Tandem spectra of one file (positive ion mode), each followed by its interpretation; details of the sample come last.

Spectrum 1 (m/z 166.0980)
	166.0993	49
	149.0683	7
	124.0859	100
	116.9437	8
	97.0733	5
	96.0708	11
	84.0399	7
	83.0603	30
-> Fragments: 124.0859 C6H10N3+, 83.0603 C4H7N2+. Ion C8H12N3O+, likely [M+H]+ of C8H11N3O; structure open. Observed at 480 s.

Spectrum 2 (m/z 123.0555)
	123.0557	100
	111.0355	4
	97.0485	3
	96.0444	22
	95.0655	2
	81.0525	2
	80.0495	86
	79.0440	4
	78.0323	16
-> Peaks explained: 96.0444 C5H6NO+, 80.0495 C5H6N+, 78.0323 C5H4N+. Best structure, with high confidence: Nicotinamide, NC(=O)c1cccnc1 (C6H6N2O, [M+H]+). Observed at 630 s.
Structure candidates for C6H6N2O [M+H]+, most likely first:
- Nicotinamide, NC(=O)c1cccnc1 0.91
- other 0.09

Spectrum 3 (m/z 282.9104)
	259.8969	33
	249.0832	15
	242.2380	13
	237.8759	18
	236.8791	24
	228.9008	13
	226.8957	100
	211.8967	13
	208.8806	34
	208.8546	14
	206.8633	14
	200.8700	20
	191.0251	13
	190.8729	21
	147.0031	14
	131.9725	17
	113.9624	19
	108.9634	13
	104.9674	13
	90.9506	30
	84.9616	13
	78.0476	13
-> Not annotated. Observed at 539 s.

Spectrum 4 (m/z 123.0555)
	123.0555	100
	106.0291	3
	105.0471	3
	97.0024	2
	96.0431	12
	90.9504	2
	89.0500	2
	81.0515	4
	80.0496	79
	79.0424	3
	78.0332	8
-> Fragment formulas: 96.0431 C5H6NO+, 80.0496 C5H6N+, 78.0332 C5H4N+. Best structure, with high confidence: Nicotinamide, NC(=O)c1cccnc1 (C6H6N2O, [M+H]+). Likely class: Pyridines and derivatives. Observed at 616 s.
Structure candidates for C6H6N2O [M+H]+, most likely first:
- Nicotinamide, NC(=O)c1cccnc1 0.90
- other 0.10

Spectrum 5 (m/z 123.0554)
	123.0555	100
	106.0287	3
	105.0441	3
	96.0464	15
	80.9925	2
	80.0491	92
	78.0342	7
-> Fragment formulas: 80.0491 C5H6N+, 78.0342 C5H4N+. Best structure, with high confidence: Nicotinamide, NC(=O)c1cccnc1 (C6H6N2O, [M+H]+). Observed at 629 s.
Structure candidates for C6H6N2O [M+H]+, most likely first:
- Nicotinamide, NC(=O)c1cccnc1 0.90
- other 0.10

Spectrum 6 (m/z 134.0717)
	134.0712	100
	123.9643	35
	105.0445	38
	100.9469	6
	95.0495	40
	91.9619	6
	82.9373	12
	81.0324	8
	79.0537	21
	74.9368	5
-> Fragment formulas: 105.0445 C6H5N2+, 79.0537 C6H7+. Ion C7H8N3+, likely [M+H]+ of C7H7N3; structure open. Observed at 503 s.
Structure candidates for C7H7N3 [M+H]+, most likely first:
- 1-Methylbenzotriazole, Cn1nnc2ccccc21 0.06
- 4-Methyl-1H-benzotriazole, Cc1cccc2n[nH]nc12 0.05
- other 0.89

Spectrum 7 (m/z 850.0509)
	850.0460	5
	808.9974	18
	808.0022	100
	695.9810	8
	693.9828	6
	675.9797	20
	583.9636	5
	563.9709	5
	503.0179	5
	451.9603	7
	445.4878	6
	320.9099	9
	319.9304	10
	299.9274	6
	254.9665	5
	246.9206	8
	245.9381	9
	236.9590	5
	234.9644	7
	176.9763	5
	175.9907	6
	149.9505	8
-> Not annotated. Observed at 585 s.

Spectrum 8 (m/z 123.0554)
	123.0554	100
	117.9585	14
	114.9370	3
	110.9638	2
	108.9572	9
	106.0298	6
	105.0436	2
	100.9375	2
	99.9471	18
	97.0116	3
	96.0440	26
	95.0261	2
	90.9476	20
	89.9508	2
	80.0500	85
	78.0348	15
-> Best structure, with high confidence: Nicotinamide, NC(=O)c1cccnc1 (C6H6N2O, [M+H]+). Likely class: Pyridines and derivatives. Observed at 554 s.
Structure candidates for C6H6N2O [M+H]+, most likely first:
- Nicotinamide, NC(=O)c1cccnc1 0.95
- other 0.05

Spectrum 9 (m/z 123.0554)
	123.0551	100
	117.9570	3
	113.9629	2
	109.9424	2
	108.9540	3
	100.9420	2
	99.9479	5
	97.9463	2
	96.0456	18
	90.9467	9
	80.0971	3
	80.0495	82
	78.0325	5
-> Best structure, with high confidence: Nicotinamide, NC(=O)c1cccnc1 (C6H6N2O, [M+H]+). Observed at 589 s.
Structure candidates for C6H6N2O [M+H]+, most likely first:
- Nicotinamide, NC(=O)c1cccnc1 0.95
- other 0.05

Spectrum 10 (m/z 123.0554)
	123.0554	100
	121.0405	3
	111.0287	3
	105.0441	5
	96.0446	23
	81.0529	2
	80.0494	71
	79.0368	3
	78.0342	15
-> Best structure, with high confidence: Nicotinamide, NC(=O)c1cccnc1 (C6H6N2O, [M+H]+). Likely class: Pyridines and derivatives. Observed at 618 s.
Structure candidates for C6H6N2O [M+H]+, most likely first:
- Nicotinamide, NC(=O)c1cccnc1 0.91
- other 0.09

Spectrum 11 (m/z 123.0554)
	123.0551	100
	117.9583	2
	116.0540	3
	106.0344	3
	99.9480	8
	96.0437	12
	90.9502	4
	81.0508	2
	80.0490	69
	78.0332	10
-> Fragment formulas: 96.0437 C5H6NO+, 80.0490 C5H6N+, 78.0332 C5H4N+. Best structure, with high confidence: Nicotinamide, NC(=O)c1cccnc1 (C6H6N2O, [M+H]+). Likely class: Pyridines and derivatives. Observed at 600 s.
Structure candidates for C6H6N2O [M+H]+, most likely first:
- Nicotinamide, NC(=O)c1cccnc1 0.96
- other 0.04

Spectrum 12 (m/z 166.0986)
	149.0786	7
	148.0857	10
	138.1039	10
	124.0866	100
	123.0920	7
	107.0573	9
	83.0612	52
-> Fragment formulas: 148.0857 C8H10N3+, 124.0866 C6H10N3+, 83.0612 C4H7N2+. Ion C8H12N3O+, likely [M+H]+ of C8H11N3O; structure open. Observed at 479 s.
Structure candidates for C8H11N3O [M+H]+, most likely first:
- N-(2,5-dimethylpyrimidin-4-yl)acetamide, CC(=O)Nc1nc(C)ncc1C (in silico) 0.07
- CC(=O)Nc1cnc(C)nc1C (in silico) 0.04
- other 0.89

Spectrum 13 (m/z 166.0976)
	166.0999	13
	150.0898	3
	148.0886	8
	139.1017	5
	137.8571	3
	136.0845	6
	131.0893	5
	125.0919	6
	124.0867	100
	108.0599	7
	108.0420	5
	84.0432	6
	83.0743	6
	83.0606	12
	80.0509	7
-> Ion C8H12N3O+, likely [M+H]+ of C8H11N3O; structure open. Likely class: Organonitrogen compounds. Observed at 416 s.
Structure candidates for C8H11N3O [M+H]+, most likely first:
- N-(4,6-dimethylpyrimidin-2-yl)acetamide, CC(=O)Nc1nc(C)cc(C)n1 0.05
- N-(2,5-dimethylpyrimidin-4-yl)acetamide, CC(=O)Nc1nc(C)ncc1C (in silico) 0.05
- other 0.90

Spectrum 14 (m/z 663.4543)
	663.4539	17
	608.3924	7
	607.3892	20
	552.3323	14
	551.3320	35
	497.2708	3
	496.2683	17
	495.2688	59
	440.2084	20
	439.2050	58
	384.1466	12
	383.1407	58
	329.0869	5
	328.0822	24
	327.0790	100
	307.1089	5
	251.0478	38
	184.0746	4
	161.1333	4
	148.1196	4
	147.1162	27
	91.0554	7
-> Assigned ions: 551.3320 C34H48O4P+, 495.2688 C30H40O4P+, 439.2050 C26H32O4P+, 383.1407 C22H24O4P+. C42H63O4P, [M+H]+: Tris(2,4-di-tert-butylphenyl)phosphate or an isomer (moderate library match). CC(C)(C)c1ccc(OP(=O)(Oc2ccc(C(C)(C)C)cc2C(C)(C)C)Oc2ccc(C(C)(C)C)cc2C(C)(C)C)c(C(C)(C)C)c1. Class: Organic phosphoric acids and derivatives. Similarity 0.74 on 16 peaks. Observed at 432 s.

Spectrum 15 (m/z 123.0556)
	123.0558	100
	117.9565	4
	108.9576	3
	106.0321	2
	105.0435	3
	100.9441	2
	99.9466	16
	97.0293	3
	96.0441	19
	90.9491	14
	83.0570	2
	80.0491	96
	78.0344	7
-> Fragments: 96.0441 C5H6NO+, 80.0491 C5H6N+, 78.0344 C5H4N+. Best structure, with high confidence: Nicotinamide, NC(=O)c1cccnc1 (C6H6N2O, [M+H]+). Observed at 555 s.
Structure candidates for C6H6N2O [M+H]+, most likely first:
- Nicotinamide, NC(=O)c1cccnc1 0.96
- other 0.04

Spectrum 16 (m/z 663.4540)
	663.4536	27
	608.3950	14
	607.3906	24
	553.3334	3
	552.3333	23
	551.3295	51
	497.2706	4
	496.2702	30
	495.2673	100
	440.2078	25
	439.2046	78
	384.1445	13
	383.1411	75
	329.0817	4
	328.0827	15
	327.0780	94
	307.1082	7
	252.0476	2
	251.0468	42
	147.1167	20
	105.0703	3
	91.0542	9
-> Fragments: 495.2673 C30H40O4P+, 439.2046 C26H32O4P+. C42H63O4P, [M+H]+: Tris(2,4-di-tert-butylphenyl)phosphate or an isomer (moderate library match). c1cc(OP(=O)(Oc2ccc(C(C)(C)C)cc2C(C)(C)C)Oc2ccc(C(C)(C)C)cc2C(C)(C)C)c(C(C)(C)C)cc1C(C)(C)C. (Organic acids and derivatives / Organic phosphoric acids and derivatives). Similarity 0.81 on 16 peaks. Observed at 430 s.

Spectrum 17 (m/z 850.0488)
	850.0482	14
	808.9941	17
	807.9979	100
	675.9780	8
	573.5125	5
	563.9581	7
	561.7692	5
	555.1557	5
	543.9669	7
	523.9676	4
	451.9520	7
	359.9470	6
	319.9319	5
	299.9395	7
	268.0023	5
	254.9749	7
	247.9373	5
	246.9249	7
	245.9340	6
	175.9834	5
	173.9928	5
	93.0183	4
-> No annotation. Observed at 587 s.

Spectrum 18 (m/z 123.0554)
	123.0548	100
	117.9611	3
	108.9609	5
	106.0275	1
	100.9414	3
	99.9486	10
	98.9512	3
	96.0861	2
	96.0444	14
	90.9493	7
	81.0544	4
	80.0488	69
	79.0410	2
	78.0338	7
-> Assigned ions: 96.0444 C5H6NO+, 80.0488 C5H6N+, 78.0338 C5H4N+. Best structure, with high confidence: Nicotinamide, NC(=O)c1cccnc1 (C6H6N2O, [M+H]+). Likely class: Pyridines and derivatives. Observed at 587 s.
Structure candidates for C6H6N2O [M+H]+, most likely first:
- Nicotinamide, NC(=O)c1cccnc1 0.96
- other 0.04

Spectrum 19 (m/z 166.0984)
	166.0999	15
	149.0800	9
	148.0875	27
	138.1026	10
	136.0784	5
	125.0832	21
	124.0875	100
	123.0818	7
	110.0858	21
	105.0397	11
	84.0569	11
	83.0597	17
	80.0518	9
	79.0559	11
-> Ion C8H12N3O+, likely [M+H]+ of C8H11N3O; structure open. Observed at 446 s.

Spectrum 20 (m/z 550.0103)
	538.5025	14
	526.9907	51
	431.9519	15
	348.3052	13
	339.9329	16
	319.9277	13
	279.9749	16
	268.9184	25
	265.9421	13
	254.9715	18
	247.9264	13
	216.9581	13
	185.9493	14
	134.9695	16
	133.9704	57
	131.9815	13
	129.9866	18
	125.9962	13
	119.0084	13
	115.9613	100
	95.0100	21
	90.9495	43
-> Not annotated. Observed at 546 s.

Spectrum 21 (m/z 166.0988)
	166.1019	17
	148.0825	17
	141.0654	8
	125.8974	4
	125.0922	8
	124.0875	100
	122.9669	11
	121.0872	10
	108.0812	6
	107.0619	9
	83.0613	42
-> Assigned ions: 124.0875 C6H10N3+, 107.0619 C6H7N2+, 83.0613 C4H7N2+. Ion C8H12N3O+, likely [M+H]+ of C8H11N3O; structure open. Observed at 480 s.
Structure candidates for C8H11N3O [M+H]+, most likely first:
- N-(4,6-dimethylpyrimidin-2-yl)acetamide, CC(=O)Nc1nc(C)cc(C)n1 0.05
- N-(2,5-dimethylpyrimidin-4-yl)acetamide, CC(=O)Nc1nc(C)ncc1C (in silico) 0.05
- other 0.90

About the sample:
MS platform: maXis
Sample: run type: blank
Study: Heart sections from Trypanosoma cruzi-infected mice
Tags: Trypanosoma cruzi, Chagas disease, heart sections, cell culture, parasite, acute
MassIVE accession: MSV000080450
